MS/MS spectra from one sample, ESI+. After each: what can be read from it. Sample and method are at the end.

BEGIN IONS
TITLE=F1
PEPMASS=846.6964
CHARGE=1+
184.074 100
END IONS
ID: PC 40:0, C48H96NO8P, [M+H]+; phosphatidylcholine by its class-specific fragments.

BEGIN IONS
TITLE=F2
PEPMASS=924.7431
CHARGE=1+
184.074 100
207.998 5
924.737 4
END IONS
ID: Fragments are those of a phosphatidylcholine. Mass fits PC 46:3, C54H102NO8P, as [M+H]+. Only the total of carbons and double bonds is known.

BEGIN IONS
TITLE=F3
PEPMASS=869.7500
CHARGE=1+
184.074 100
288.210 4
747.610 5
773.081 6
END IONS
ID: Lipid: SM 46:2;O2 (C51H101N2O6P, [M+H]+).

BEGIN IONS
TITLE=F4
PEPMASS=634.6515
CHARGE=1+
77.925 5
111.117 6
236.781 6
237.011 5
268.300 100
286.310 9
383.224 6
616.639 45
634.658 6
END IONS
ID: Ion formula C42H84NO2+; adduct and structure open.

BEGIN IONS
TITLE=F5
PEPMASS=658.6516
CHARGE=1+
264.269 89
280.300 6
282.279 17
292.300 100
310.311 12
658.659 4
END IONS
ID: Peaks explained: 292.300 C20H38N+, 264.269 C18H34N+. [M+H-H2O]+ of Cer 44:2;O2, C44H85NO3 (rule-based lipid annotation).

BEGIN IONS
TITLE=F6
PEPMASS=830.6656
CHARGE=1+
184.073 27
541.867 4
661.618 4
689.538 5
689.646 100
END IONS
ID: Ion formula C47H93NO8P+; adduct and structure open. Class: Glycerophospholipids.

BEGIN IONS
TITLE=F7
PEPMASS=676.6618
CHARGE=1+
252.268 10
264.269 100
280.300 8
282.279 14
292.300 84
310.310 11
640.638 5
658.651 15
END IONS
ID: Fragments are those of a ceramide. Mass fits Cer 44:2;O2, C44H85NO3, as [M+H]+.

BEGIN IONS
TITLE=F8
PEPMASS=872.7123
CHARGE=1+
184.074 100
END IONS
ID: [M+H]+ of PC 42:1, C50H98NO8P (rule-based lipid annotation).

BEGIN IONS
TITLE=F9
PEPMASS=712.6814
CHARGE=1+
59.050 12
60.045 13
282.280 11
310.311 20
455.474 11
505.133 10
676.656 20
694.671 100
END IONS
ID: Ion C44H90NO5+, likely [M+H]+ of C44H89NO5; structure open. Class: Sphingolipids.

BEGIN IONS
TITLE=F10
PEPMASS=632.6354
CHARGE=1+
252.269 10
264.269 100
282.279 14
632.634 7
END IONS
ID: Head-group and chain ions give ceramide: Cer 18:1;O2/24:0, C42H83NO3, [M+H-H2O]+.

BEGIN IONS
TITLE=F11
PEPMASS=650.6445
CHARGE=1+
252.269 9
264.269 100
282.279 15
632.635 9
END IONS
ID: Main product ions: 282.279 C18H36NO+, 264.269 C18H34N+, 252.269 C17H34N+. Level 3: Cer 18:1;O2/24:0 | C42H83NO3 | [M+H]+.

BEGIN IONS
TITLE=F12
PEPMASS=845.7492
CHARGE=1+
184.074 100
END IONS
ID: [M+H]+ of SM 44:0;O2, C49H101N2O6P (rule-based lipid annotation).

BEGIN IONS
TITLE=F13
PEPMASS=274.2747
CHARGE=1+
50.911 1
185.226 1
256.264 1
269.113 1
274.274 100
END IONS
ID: Ion formula C16H36NO2+; adduct and structure open.

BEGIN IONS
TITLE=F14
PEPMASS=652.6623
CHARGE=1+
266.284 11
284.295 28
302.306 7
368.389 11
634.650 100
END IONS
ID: Cer 42:0;O2, C42H85NO3, [M+H]+ (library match).

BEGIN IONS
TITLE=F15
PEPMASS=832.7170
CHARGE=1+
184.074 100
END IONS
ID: Level 3: PC O-40:0 | C48H98NO7P | [M+H]+.

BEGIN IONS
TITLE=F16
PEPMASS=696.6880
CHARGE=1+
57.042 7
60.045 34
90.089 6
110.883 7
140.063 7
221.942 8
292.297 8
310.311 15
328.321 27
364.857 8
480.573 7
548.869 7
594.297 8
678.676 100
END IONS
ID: Assigned ions: 678.676 C44H88NO3+, 328.321 C20H42NO2+, 310.311 C20H40NO+, 60.045 C2H6NO+. Ion C44H90NO4+, likely [M+H]+ of C44H89NO4; structure open. Class: Sphingolipids.

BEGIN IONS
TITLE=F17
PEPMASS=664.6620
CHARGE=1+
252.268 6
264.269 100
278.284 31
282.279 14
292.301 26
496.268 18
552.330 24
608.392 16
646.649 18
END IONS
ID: Fragments: 278.284 C19H36N+, 264.269 C18H34N+. Fragments are those of a ceramide. Mass fits Cer 43:1;O2, C43H85NO3, as [M+H]+. Sum composition; the individual chains are not resolved.

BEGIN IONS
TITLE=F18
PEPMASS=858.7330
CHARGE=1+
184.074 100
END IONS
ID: ether phosphatidylcholine; PC O-42:1; C50H100NO7P; [M+H]+.

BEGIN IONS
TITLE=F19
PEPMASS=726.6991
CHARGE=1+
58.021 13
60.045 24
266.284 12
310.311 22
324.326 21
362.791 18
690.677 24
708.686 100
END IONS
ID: Fragment formulas: 708.686 C45H90NO4+, 690.677 C45H88NO3+, 310.311 C20H40NO+, 60.045 C2H6NO+. Lipid Cer 45:0;O4 (C45H91NO5, [M+H]+); chains and positions are not fixed.

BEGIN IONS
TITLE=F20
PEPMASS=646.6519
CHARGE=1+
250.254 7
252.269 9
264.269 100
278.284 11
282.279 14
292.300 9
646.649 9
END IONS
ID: Ion formula C43H84NO2+; adduct and structure open. Class: Sphingolipids.

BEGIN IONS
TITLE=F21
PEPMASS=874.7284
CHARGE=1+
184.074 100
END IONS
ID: Level 3: PC 42:0 | C50H100NO8P | [M+H]+. Sum composition; the individual chains are not resolved.

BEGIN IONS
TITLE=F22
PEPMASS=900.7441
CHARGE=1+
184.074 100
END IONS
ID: Ion C52H103NO8P+, likely [M+H]+ of C52H102NO8P; structure open. Class: Glycerophospholipids.

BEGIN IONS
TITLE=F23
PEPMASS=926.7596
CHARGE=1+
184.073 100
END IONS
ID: phosphatidylcholine; PC 46:2; C54H104NO8P; [M+H]+.

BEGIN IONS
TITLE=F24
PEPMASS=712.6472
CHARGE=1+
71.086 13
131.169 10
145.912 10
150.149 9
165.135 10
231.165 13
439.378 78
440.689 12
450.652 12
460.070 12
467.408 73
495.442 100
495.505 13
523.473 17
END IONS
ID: Lipid: TG 40:0 (C43H82O6, [M+NH4]+).

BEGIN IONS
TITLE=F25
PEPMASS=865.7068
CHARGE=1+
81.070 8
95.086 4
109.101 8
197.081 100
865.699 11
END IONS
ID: Ion formula C59H93O4+; adduct and structure open. This ion alone may not settle the call.

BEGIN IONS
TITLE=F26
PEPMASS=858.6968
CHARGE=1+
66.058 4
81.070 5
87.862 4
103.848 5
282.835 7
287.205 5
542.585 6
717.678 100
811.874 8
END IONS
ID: Fragments are those of a phosphatidylethanolamine. Mass fits PE 44:1, C49H96NO8P, as [M+H]+.

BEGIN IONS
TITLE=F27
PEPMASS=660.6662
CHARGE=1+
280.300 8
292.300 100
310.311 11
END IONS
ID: Peaks explained: 310.311 C20H40NO+, 292.300 C20H38N+, 280.300 C19H38N+. Ion formula C44H86NO2+; adduct and structure open. Class: Sphingolipids.

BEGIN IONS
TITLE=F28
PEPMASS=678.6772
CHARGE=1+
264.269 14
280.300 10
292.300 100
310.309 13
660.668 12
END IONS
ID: Fragments: 660.668 C44H86NO2+, 310.309 C20H40NO+, 292.300 C20H38N+, 264.269 C18H34N+. Ion C44H88NO3+, likely [M+H]+ of C44H87NO3; structure open. Class: Sphingolipids.

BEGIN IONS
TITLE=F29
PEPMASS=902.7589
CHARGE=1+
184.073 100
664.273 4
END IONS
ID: Fragments are those of a phosphatidylcholine. Mass fits PC 44:0, C52H104NO8P, as [M+H]+.

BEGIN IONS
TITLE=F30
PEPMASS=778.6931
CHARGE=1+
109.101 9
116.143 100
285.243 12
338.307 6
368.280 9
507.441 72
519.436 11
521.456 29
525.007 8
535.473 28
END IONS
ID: Main product ions: 535.473 C34H63O4+, 521.456 C33H61O4+, 507.441 C32H59O4+. Ion formula C48H92NO6+; adduct and structure open. Class: Glycerolipids.

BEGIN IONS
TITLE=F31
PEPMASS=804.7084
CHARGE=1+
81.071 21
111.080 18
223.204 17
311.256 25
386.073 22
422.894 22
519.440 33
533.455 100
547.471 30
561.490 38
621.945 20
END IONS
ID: triacylglycerol; TG 47:3; C50H90O6; [M+NH4]+.

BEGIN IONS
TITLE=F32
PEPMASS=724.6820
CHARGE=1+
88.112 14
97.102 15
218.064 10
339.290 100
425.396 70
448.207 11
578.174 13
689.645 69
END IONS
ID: Main product ions: 689.645 C45H85O4+, 339.290 C21H39O3+. Ion formula C45H90NO5+; adduct and structure open. Class: Glycerolipids.

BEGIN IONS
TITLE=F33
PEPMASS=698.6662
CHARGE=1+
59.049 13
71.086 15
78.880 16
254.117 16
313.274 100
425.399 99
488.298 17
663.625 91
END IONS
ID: Lipid: DG 16:0_24:0 (C43H84O5, [M+NH4]+).

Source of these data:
Organism: Homo sapiens
Instrument: Thermo Q Exactive Orbitrap
Strain: 22Rv1
Material: prostate cancer cells
Extract: butanol-methanol 1:1
Genotype: wild type control
Sample: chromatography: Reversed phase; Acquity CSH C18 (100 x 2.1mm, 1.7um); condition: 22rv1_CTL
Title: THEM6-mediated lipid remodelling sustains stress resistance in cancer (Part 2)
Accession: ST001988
